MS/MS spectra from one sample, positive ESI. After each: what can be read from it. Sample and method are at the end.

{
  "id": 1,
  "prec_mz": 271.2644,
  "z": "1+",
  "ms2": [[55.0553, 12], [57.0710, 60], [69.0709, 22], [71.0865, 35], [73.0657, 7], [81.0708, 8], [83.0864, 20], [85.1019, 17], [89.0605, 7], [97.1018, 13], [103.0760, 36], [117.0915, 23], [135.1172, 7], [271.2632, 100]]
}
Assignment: C17H35O2+; most likely C17H34O2 as [M+H]+. No structure assigned. Likely class: Fatty Acyls. tR 89.8 min.
Annotated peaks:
  271.2632 C17H35O2+ (precursor)
  135.1172 C10H15+
  117.0915 C6H13O2+
  103.0760 C5H11O2+
  97.1018 C7H13+
  85.1019 C6H13+
  83.0864 C6H11+
  81.0708 C6H9+
  73.0657 C4H9O+
  71.0865 C5H11+
  69.0709 C5H9+
  57.0710 C4H9+
  55.0553 C4H7+
Chance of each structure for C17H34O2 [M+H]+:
  Methyl hexadecanoate, CCCCCCCCCCCCCCCC(=O)OC (0.38)
  not listed (0.62)

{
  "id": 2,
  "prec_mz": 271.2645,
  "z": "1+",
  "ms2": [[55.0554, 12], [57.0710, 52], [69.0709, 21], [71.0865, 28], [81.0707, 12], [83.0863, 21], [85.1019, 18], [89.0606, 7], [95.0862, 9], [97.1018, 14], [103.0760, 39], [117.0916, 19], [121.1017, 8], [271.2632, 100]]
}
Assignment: C17H35O2+; most likely C17H34O2 as [M+H]+. No structure assigned. Likely class: Fatty Acyls. tR 89.8 min.
Annotated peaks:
  271.2632 C17H35O2+ (precursor)
  121.1017 C9H13+
  117.0916 C6H13O2+
  103.0760 C5H11O2+
  97.1018 C7H13+
  95.0862 C7H11+
  85.1019 C6H13+
  83.0863 C6H11+
  81.0707 C6H9+
  71.0865 C5H11+
  69.0709 C5H9+
  57.0710 C4H9+
  55.0554 C4H7+
Chance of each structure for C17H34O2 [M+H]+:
  Methyl hexadecanoate, CCCCCCCCCCCCCCCC(=O)OC (0.38)
  not listed (0.62)

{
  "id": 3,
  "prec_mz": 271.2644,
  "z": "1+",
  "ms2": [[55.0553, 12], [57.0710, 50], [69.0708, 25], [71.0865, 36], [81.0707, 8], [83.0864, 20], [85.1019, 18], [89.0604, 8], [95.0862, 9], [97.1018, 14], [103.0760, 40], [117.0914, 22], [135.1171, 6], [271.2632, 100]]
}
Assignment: C17H35O2+; most likely C17H34O2 as [M+H]+. No structure assigned. Likely class: Fatty Acyls. tR 89.7 min.
Annotated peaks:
  271.2632 C17H35O2+ (precursor)
  135.1171 C10H15+
  117.0914 C6H13O2+
  103.0760 C5H11O2+
  97.1018 C7H13+
  95.0862 C7H11+
  85.1019 C6H13+
  83.0864 C6H11+
  81.0707 C6H9+
  71.0865 C5H11+
  69.0708 C5H9+
  57.0710 C4H9+
  55.0553 C4H7+
Chance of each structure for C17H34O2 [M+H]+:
  Methyl hexadecanoate, CCCCCCCCCCCCCCCC(=O)OC (0.38)
  not listed (0.62)

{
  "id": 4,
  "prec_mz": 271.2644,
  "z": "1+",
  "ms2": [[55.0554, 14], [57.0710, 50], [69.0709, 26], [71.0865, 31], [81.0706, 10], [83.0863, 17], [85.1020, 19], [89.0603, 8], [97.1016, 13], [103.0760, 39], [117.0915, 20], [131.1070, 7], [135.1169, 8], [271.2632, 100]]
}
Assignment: C17H35O2+; most likely C17H34O2 as [M+H]+. No structure assigned. Likely class: Fatty Acyls. tR 89.7 min.
Annotated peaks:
  271.2632 C17H35O2+ (precursor)
  135.1169 C10H15+
  131.1070 C7H15O2+
  117.0915 C6H13O2+
  103.0760 C5H11O2+
  97.1016 C7H13+
  85.1020 C6H13+
  83.0863 C6H11+
  81.0706 C6H9+
  71.0865 C5H11+
  69.0709 C5H9+
  57.0710 C4H9+
  55.0554 C4H7+
Chance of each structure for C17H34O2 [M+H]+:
  Methyl hexadecanoate, CCCCCCCCCCCCCCCC(=O)OC (0.38)
  not listed (0.62)

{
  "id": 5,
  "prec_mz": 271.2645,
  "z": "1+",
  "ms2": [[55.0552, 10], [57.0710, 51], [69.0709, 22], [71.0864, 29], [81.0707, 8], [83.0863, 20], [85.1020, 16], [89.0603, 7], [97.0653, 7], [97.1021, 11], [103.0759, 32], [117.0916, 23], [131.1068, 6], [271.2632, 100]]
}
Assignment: C17H35O2+; most likely C17H34O2 as [M+H]+. No structure assigned. Likely class: Fatty Acyls. tR 89.7 min.
Annotated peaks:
  271.2632 C17H35O2+ (precursor)
  131.1068 C7H15O2+
  117.0916 C6H13O2+
  103.0759 C5H11O2+
  97.1021 C7H13+
  97.0653 C6H9O+
  85.1020 C6H13+
  83.0863 C6H11+
  81.0707 C6H9+
  71.0864 C5H11+
  69.0709 C5H9+
  57.0710 C4H9+
  55.0552 C4H7+
Chance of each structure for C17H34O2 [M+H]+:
  Methyl hexadecanoate, CCCCCCCCCCCCCCCC(=O)OC (0.38)
  not listed (0.62)

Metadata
Source: Streptomyces coelicolor
Instrument: Diones UltiMate 3000
Preparation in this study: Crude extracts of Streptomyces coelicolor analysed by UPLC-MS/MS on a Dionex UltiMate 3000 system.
Project: Streptomyces data August 2019
